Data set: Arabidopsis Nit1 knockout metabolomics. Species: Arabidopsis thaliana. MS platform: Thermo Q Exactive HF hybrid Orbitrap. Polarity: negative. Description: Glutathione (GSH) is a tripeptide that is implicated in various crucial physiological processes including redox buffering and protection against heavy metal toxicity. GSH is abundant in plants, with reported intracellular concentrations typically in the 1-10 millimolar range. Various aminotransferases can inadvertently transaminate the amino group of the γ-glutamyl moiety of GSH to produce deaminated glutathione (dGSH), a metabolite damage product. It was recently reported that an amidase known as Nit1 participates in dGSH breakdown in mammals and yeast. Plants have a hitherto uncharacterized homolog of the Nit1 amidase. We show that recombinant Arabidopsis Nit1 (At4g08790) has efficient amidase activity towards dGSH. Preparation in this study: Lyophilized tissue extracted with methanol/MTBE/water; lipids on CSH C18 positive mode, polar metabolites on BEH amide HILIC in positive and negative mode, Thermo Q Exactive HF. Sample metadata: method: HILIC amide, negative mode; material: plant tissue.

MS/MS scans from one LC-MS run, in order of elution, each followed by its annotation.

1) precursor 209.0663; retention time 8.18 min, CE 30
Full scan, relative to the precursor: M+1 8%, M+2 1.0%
55.0176	1
57.0333	11	C3H5O- loss of C4H8O6
59.0126	10	C2H3O2- loss of C5H10O5
71.0126	5	C3H3O2- loss of C4H10O5
72.9919	2
83.0127	2
84.0204	2
85.0283	46	C4H5O2- loss of C3H8O5
87.0076	20	C3H3O3- loss of C4H10O4
89.0233	3	C3H5O3- loss of C4H8O4
97.0284	2
99.0077	3	C4H3O3- loss of C3H10O4
101.0233	1
111.0076	5	C5H3O3- loss of C2H10O4
129.0183	39	C5H5O4- loss of C2H8O3
141.0185	4	C6H5O4- loss of CH8O3
159.0292	9	C6H7O5- loss of CH6O2
209.0665	100	C7H13O7- (precursor)
Interpretation: Ion C7H13O7-, likely [M-H]- of C7H14O7; structure open. Confidence 0.99.
Ranked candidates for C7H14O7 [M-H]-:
  2,4,5,6-tetrahydroxy-3-methoxyhexanoic acid, COC(C(O)C(=O)O)C(O)C(O)CO (in silico) 0.12
  COC(CO)C(O)C(O)C(O)C(=O)O (in silico) 0.03
  something else 0.85

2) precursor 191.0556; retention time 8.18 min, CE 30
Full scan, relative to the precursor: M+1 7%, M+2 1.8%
57.0333	4	C3H5O- loss of C4H6O5
59.0125	100	C2H3O2- loss of C5H8O4
72.9918	2
73.0282	3
85.0283	5	C4H5O2- loss of C3H6O4
87.0076	10	C3H3O3- loss of C4H8O3
111.0077	16	C5H3O3- loss of C2H8O3
129.0183	3
131.0340	14	C5H7O4- loss of C2H4O2
147.0291	4	C5H7O5- loss of C2H4O
149.0447	2
191.0553	3	C7H11O6- (precursor)
Interpretation: The ion is C7H11O6-. Confidence 0.99.

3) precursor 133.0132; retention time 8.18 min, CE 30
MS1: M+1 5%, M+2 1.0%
71.0126	58	C3H3O2- loss of CH2O3
72.9919	12	C2HO3- loss of C2H4O2
89.0233	6	C3H5O3- loss of CO2
115.0026	100	C4H3O4- loss of H2O
133.0134	27	C4H5O5- (precursor)
Interpretation: The ion is C4H5O5-. Confidence 0.92.

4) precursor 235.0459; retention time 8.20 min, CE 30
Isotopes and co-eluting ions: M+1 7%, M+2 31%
59.0125	100	C2H3O2- loss of C6H8O6
71.0126	3
73.0284	5	C3H5O2- loss of C5H6O6
87.0076	4	C3H3O3- loss of C5H8O5
89.0234	5	C3H5O3- loss of C5H6O5
103.0027	12	C3H3O4- loss of C5H8O4
131.0339	18	C5H7O4- loss of C3H4O4
149.0447	24	C5H9O5- loss of C3H2O3
191.0562	6
Interpretation: Ion C8H11O8-, likely [M-H]- of C8H12O8; structure open. Confidence 0.90.

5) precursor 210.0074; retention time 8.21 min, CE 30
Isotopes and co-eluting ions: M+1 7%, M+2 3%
85.0282	2
86.0316	3
124.0063	100	C2H6NO3S- loss of C3H2O3
130.0217	3
166.0172	30	C4H8NO4S- loss of CO2
Interpretation: Ion C5H8NO6S-, likely [M-H]- of C5H9NO6S; structure open. Confidence 0.98.
Ranked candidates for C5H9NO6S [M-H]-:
  O=C(O)CC(=O)NCCS(=O)(=O)O (in silico) 0.23
  something else 0.77

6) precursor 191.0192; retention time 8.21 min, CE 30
57.0333	5	C3H5O- loss of C3H2O6
59.0125	100	C2H3O2- loss of C4H4O5
73.0282	4
85.0283	6	C4H5O2- loss of C2H2O5
87.0076	11	C3H3O3- loss of C3H4O4
101.0233	2
111.0076	20	C5H3O3- loss of CH4O4
129.0183	4
131.0339	16
147.0290	4	C5H7O5- loss of CO2
149.0446	2
191.0194	4	C6H7O7- (precursor)
Interpretation: Ion C6H7O7-, likely [M-H]- of C6H8O7; structure open. Confidence 0.97.
Ranked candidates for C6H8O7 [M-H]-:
  Citric acid, O=C(O)CC(O)(CC(=O)O)C(=O)O 0.43
  Isocitric acid, O=C(O)CC(C(=O)O)C(O)C(=O)O 0.08
  2,3,4,5-tetrahydroxy-6-oxohex-2-enoic acid, O=CC(O)C(O)C(O)=C(O)C(=O)O 0.07
  something else 0.42

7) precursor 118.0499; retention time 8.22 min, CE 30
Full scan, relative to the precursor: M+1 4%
72.0078	56	C2H2NO2- loss of C2H6O
72.0443	3
74.0235	100	C2H4NO2- loss of C2H4O
98.0238	10
99.0078	2
118.0498	36	C4H8NO3- (precursor)
Interpretation: Ion C4H8NO3-, likely [M-H]- of C4H9NO3; structure open. Confidence 0.91.
Ranked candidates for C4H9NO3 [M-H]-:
  threonine, CC(O)C(N)C(=O)O 0.25
  2,3-dihydroxybutanamide, CC(O)C(O)C(N)=O 0.16
  O-methylserine, COCC(N)C(=O)O 0.09
  something else 0.50

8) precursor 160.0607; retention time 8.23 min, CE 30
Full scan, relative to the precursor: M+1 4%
70.0286	16	C3H4NO- loss of C3H6O3
72.0442	8	C3H6NO- loss of C3H4O3
74.0235	100	C2H4NO2- glycinate
98.0236	25	C4H4NO2- loss of C2H6O2
98.0599	6
116.0343	27	C4H6NO3- loss of C2H4O
118.0497	3	C4H8NO3- loss of C2H2O
160.0610	11	C6H10NO4- (precursor)
Interpretation: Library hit: CC(O)=NC(C(=O)O)C(C)O; C6H11NO4; [M-H]-.

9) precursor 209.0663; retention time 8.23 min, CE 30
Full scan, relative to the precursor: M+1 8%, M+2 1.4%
57.0333	16	C3H5O- loss of C4H8O6
59.0125	13	C2H3O2- loss of C5H10O5
71.0126	5	C3H3O2- loss of C4H10O5
72.9919	2
73.0282	2
83.0125	2
84.0204	2
85.0283	58	C4H5O2- loss of C3H8O5
87.0075	21	C3H3O3- loss of C4H10O4
89.0233	3	C3H5O3- loss of C4H8O4
97.0284	3	C5H5O2- loss of C2H8O5
99.0075	4	C4H3O3- loss of C3H10O4
101.0229	3	C4H5O3- loss of C3H8O4
111.0078	6	C5H3O3- loss of C2H10O4
129.0183	43	C5H5O4- loss of C2H8O3
141.0186	4	C6H5O4- loss of CH8O3
159.0291	9	C6H7O5- loss of CH6O2
209.0664	100	C7H13O7- (precursor)
Interpretation: Ion C7H13O7-, likely [M-H]- of C7H14O7; structure open. Confidence 0.99.
Ranked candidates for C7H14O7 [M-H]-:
  2,4,5,6-tetrahydroxy-3-methoxyhexanoic acid, COC(C(O)C(=O)O)C(O)C(O)CO (in silico) 0.12
  COC(CO)C(O)C(O)C(O)C(=O)O (in silico) 0.03
  something else 0.85

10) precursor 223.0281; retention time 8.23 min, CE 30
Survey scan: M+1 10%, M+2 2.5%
73.0102	7	C3H5S- loss of C4H6O6
74.9898	29	C2H3OS- loss of C5H8O5
87.0074	8	C3H3O3- loss of C4H8O3S
91.0211	24	C3H7OS- loss of C4H4O5
120.9954	56	C3H5O3S- loss of C4H6O3
135.0112	100	C4H7O3S- loss of C3H4O3
135.0445	8
136.9904	24	C3H5O4S- loss of C4H6O2
164.0472	4
179.0372	4
208.0383	5
216.1746	5
223.0275	60	C7H11O6S- (precursor)
Interpretation: Ion C7H11O6S-, likely [M-H]- of C7H12O6S; structure open. Confidence 1.00.
Ranked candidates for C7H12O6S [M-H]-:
  O=C(O)C(O)CCSCC(O)C(=O)O (in silico) 0.16
  CC(O)(CSCC(O)C(=O)O)C(=O)O (in silico) 0.03
  something else 0.81

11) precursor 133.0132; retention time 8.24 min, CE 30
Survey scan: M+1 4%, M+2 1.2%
71.0126	58	C3H3O2- loss of CH2O3
72.9917	11	C2HO3- loss of C2H4O2
89.0230	9	C3H5O3- loss of CO2
115.0026	100	C4H3O4- loss of H2O
133.0132	32	C4H5O5- (precursor)
Interpretation: The ion is C4H5O5-. Confidence 0.92.

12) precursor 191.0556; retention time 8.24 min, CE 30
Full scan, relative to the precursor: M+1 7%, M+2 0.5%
57.0333	4	C3H5O- loss of C4H6O5
59.0125	100	C2H3O2- loss of C5H8O4
71.0125	2
73.0282	5	C3H5O2- loss of C4H6O4
85.0283	6	C4H5O2- loss of C3H6O4
87.0075	13	C3H3O3- loss of C4H8O3
101.0234	2
111.0076	25	C5H3O3- loss of C2H8O3
129.0182	4
131.0339	16	C5H7O4- loss of C2H4O2
147.0291	4
149.0443	2
191.0554	4	C7H11O6- (precursor)
Interpretation: The ion is C7H11O6-. Confidence 0.99.

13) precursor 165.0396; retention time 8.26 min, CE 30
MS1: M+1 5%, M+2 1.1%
55.0176	3
59.0125	6	C2H3O2- loss of C3H6O4
71.0126	3
72.9919	3
75.0075	100	C2H3O3- loss of C3H6O3
89.0234	2
129.0183	17	C5H5O4- loss of 2 H2O
147.0291	9	C5H7O5- loss of H2O
165.0397	96	C5H9O6- (precursor)
Interpretation: The ion is C5H9O6-. Likely class: Organooxygen compounds. Confidence 1.00.

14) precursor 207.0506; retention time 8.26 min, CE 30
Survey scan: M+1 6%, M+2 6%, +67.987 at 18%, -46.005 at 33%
58.0045	3
59.0125	21	C2H3O2- loss of C5H8O5
61.9870	6
71.0126	10	C3H3O2- loss of C4H8O5
72.9918	15	C2HO3- loss of C5H10O4
73.0282	19	C3H5O2- loss of C4H6O5
83.0126	6	C4H3O2- loss of C3H8O5
85.0283	11	C4H5O2- loss of C3H6O5
87.0074	4
89.0233	7	C3H5O3- loss of C4H6O4
99.0076	5	C4H3O3- loss of C3H8O4
101.0231	4
113.0233	25	C5H5O3- loss of C2H6O4
117.0183	100	C4H5O4- loss of C3H6O3
129.0185	5	C5H5O4- loss of C2H6O3
131.0340	6	C5H7O4- loss of C2H4O3
135.0440	6
207.0509	8	C7H11O7- (precursor)
Interpretation: The ion is C7H11O7-. Confidence 1.00.

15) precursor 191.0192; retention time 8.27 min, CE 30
57.0333	3
59.0125	100	C2H3O2- loss of C4H4O5
69.0333	3
72.9918	2
73.0282	5	C3H5O2- loss of C3H2O5
75.0075	2
85.0283	5	C4H5O2- loss of C2H2O5
87.0076	13	C3H3O3- loss of C3H4O4
111.0077	18	C5H3O3- loss of CH4O4
129.0182	2
131.0340	19
147.0291	2
149.0447	12
191.0197	3	C6H7O7- (precursor)
Interpretation: Ion C6H7O7-, likely [M-H]- of C6H8O7; structure open. Confidence 0.96.
Ranked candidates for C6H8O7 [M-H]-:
  Citric acid, O=C(O)CC(O)(CC(=O)O)C(=O)O 0.43
  Isocitric acid, O=C(O)CC(C(=O)O)C(O)C(=O)O 0.08
  2,3,4,5-tetrahydroxy-6-oxohex-2-enoic acid, O=CC(O)C(O)C(O)=C(O)C(=O)O 0.07
  something else 0.42

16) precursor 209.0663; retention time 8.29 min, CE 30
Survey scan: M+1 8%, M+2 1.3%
57.0333	13	C3H5O- loss of C4H8O6
59.0125	10	C2H3O2- loss of C5H10O5
71.0126	5	C3H3O2- loss of C4H10O5
72.9919	2
73.0282	2
83.0126	2	C4H3O2- loss of C3H10O5
84.0204	2
85.0283	47	C4H5O2- loss of C3H8O5
87.0076	21	C3H3O3- loss of C4H10O4
89.0233	2	C3H5O3- loss of C4H8O4
97.0284	2
99.0076	4	C4H3O3- loss of C3H10O4
101.0233	2	C4H5O3- loss of C3H8O4
111.0076	5	C5H3O3- loss of C2H10O4
129.0183	37	C5H5O4- loss of C2H8O3
141.0189	3	C6H5O4- loss of CH8O3
159.0289	8	C6H7O5- loss of CH6O2
209.0664	100	C7H13O7- (precursor)
Interpretation: Ion C7H13O7-, likely [M-H]- of C7H14O7; structure open. Confidence 0.99.
Ranked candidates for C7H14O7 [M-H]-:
  2,4,5,6-tetrahydroxy-3-methoxyhexanoic acid, COC(C(O)C(=O)O)C(O)C(O)CO (in silico) 0.12
  COC(CO)C(O)C(O)C(O)C(=O)O (in silico) 0.03
  something else 0.85

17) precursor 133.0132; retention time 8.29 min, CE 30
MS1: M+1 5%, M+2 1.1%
71.0126	58	C3H3O2- loss of CH2O3
72.9918	13	C2HO3- loss of C2H4O2
89.0232	8	C3H5O3- loss of CO2
115.0026	100	C4H3O4- loss of H2O
133.0132	31	C4H5O5- (precursor)
Interpretation: The ion is C4H5O5-. Confidence 0.92.

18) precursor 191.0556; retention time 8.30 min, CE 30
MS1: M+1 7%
57.0333	4	C3H5O- loss of C4H6O5
59.0125	100	C2H3O2- loss of C5H8O4
73.0283	7	C3H5O2- loss of C4H6O4
85.0283	10	C4H5O2- loss of C3H6O4
87.0075	16	C3H3O3- loss of C4H8O3
101.0236	2
103.0388	2
111.0077	38	C5H3O3- loss of C2H8O3
129.0183	5	C5H5O4- loss of C2H6O2
131.0340	20	C5H7O4- loss of C2H4O2
147.0291	3
149.0445	8	C5H9O5- loss of C2H2O
191.0554	5	C7H11O6- (precursor)
Interpretation: The ion is C7H11O6-. Confidence 0.99.

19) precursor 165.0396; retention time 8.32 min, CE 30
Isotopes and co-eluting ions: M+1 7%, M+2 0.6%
55.0177	3
59.0125	6	C2H3O2- loss of C3H6O4
71.0126	3
72.9918	2
75.0075	100	C2H3O3- loss of C3H6O3
87.0075	2
129.0183	15	C5H5O4- loss of 2 H2O
147.0290	8	C5H7O5- loss of H2O
165.0397	87	C5H9O6- (precursor)
Interpretation: The ion is C5H9O6-. Likely class: Organooxygen compounds. Confidence 1.00.

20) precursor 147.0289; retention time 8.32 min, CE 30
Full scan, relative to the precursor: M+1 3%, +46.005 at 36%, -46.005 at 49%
57.0332	27	C3H5O- loss of C2H2O4
59.0126	63	C2H3O2- loss of C3H4O3
71.0125	7	C3H3O2- loss of C2H4O3
72.9918	7	C2HO3- loss of C3H6O2
75.0077	7	C2H3O3- loss of C3H4O2
82.0063	5
85.0283	74	C4H5O2- loss of CH2O3
87.0076	100	C3H3O3- loss of C2H4O2
103.0387	11	C4H7O3- loss of CO2
129.0182	23	C5H5O4- loss of H2O
142.8143	6
147.0287	59	C5H7O5- (precursor)
Interpretation: The ion is C5H7O5-. Confidence 1.00.

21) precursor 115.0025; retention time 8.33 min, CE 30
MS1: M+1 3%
71.0126	100	C3H3O2- loss of CO2
115.0029	15	C4H3O4- (precursor)
Interpretation: The ion is C4H3O4-. Confidence 0.92.

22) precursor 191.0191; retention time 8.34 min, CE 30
57.0332	4	C3H5O- loss of C3H2O6
59.0125	100	C2H3O2- loss of C4H4O5
71.0126	2
73.0282	7	C3H5O2- loss of C3H2O5
85.0283	14	C4H5O2- loss of C2H2O5
87.0075	22	C3H3O3- loss of C3H4O4
103.0391	2
111.0076	48	C5H3O3- loss of CH4O4
129.0183	5	C5H5O4- loss of CH2O3
131.0339	16
147.0288	3
149.0450	2
173.0085	3
191.0192	10	C6H7O7- (precursor)
Interpretation: Ion C6H7O7-, likely [M-H]- of C6H8O7; structure open. Confidence 0.99.
Ranked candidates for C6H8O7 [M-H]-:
  Citric acid, O=C(O)CC(O)(CC(=O)O)C(=O)O 0.44
  Isocitric acid, O=C(O)CC(C(=O)O)C(O)C(=O)O 0.08
  2,3,4,5-tetrahydroxy-6-oxohex-2-enoic acid, O=CC(O)C(O)C(O)=C(O)C(=O)O 0.07
  something else 0.41

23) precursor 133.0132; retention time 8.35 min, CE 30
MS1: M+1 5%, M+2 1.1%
71.0126	59	C3H3O2- loss of CH2O3
72.9917	14	C2HO3- loss of C2H4O2
89.0232	9	C3H5O3- loss of CO2
115.0026	100	C4H3O4- loss of H2O
133.0131	33	C4H5O5- (precursor)
Interpretation: The ion is C4H5O5-. Confidence 0.92.

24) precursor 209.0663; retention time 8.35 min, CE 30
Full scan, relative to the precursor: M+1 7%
57.0333	13	C3H5O- loss of C4H8O6
59.0126	11	C2H3O2- loss of C5H10O5
71.0125	5	C3H3O2- loss of C4H10O5
72.9919	2	C2HO3- loss of C5H12O4
73.0282	2
77.0054	2
83.0126	2	C4H3O2- loss of C3H10O5
84.0203	2
85.0283	52	C4H5O2- loss of C3H8O5
87.0076	21	C3H3O3- loss of C4H10O4
89.0231	3	C3H5O3- loss of C4H8O4
97.0282	2	C5H5O2- loss of C2H8O5
99.0077	4	C4H3O3- loss of C3H10O4
111.0077	7	C5H3O3- loss of C2H10O4
129.0183	42	C5H5O4- loss of C2H8O3
141.0184	4	C6H5O4- loss of CH8O3
159.0291	10	C6H7O5- loss of CH6O2
209.0664	100	C7H13O7- (precursor)
Interpretation: Ion C7H13O7-, likely [M-H]- of C7H14O7; structure open. Confidence 0.99.
Ranked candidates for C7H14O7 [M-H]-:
  2,4,5,6-tetrahydroxy-3-methoxyhexanoic acid, COC(C(O)C(=O)O)C(O)C(O)CO (in silico) 0.12
  COC(CO)C(O)C(O)C(O)C(=O)O (in silico) 0.03
  something else 0.85

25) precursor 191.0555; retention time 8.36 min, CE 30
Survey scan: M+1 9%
57.0332	5	C3H5O- loss of C4H6O5
59.0125	100	C2H3O2- loss of C5H8O4
71.0125	2
73.0282	7	C3H5O2- loss of C4H6O4
85.0283	13	C4H5O2- loss of C3H6O4
87.0075	22	C3H3O3- loss of C4H8O3
101.0232	3
103.0387	2
111.0076	48	C5H3O3- loss of C2H8O3
129.0182	5	C5H5O4- loss of C2H6O2
131.0340	15	C5H7O4- loss of C2H4O2
147.0289	5	C5H7O5- loss of C2H4O
149.0450	2
173.0084	2
191.0551	5	C7H11O6- (precursor)
Interpretation: The ion is C7H11O6-. Confidence 0.99.

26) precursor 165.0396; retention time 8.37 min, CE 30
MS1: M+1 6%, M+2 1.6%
55.0177	3
59.0126	5	C2H3O2- loss of C3H6O4
71.0126	3
72.9919	3
75.0075	100	C2H3O3- loss of C3H6O3
87.0073	2
89.0231	2
129.0183	18	C5H5O4- loss of 2 H2O
147.0291	9	C5H7O5- loss of H2O
165.0397	86	C5H9O6- (precursor)
Interpretation: The ion is C5H9O6-. Likely class: Organooxygen compounds. Confidence 1.00.

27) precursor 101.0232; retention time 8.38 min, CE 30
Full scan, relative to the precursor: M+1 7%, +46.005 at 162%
59.0127	76	C2H3O2- loss of C2H2O
71.0125	16	C3H3O2- loss of CH2O
73.0283	100	C3H5O2- loss of CO
101.0234	63	C4H5O3- (precursor)
Interpretation: The ion is C4H5O3-. Confidence 0.91.

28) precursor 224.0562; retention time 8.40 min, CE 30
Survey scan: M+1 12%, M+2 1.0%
72.0078	7	C2H2NO2- loss of C8H8O3
74.0235	7	C2H4NO2- loss of C8H6O3
93.0334	17	C6H5O- loss of C4H5NO4
106.0414	3
119.0491	38	C8H7O- loss of C2H3NO4
136.0758	2
150.0312	14	C8H6O3-•
163.0392	75	C9H7O3- loss of CH3NO2
180.0660	18	C9H10NO3- loss of CO2
224.0562	100	C10H10NO5- (precursor)
Interpretation: The ion is C10H10NO5-. Likely class: Carboxylic acids and derivatives. Confidence 1.00.

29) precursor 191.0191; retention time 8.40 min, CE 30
57.0333	6	C3H5O- loss of C3H2O6
59.0125	100	C2H3O2- loss of C4H4O5
71.0126	3
72.9918	2
73.0282	7	C3H5O2- loss of C3H2O5
85.0283	12	C4H5O2- loss of C2H2O5
87.0076	22	C3H3O3- loss of C3H4O4
101.0233	3
102.9478	2
111.0077	43	C5H3O3- loss of CH4O4
129.0184	6	C5H5O4- loss of CH2O3
131.0340	15
147.0292	5	C5H7O5- loss of CO2
149.0447	2
173.0086	3
173.0813	2
191.0194	9	C6H7O7- (precursor)
Interpretation: Ion C6H7O7-, likely [M-H]- of C6H8O7; structure open. Confidence 0.99.
Ranked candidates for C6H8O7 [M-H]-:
  Citric acid, O=C(O)CC(O)(CC(=O)O)C(=O)O 0.44
  Isocitric acid, O=C(O)CC(C(=O)O)C(O)C(=O)O 0.08
  2,3,4,5-tetrahydroxy-6-oxohex-2-enoic acid, O=CC(O)C(O)C(O)=C(O)C(=O)O 0.07
  something else 0.41
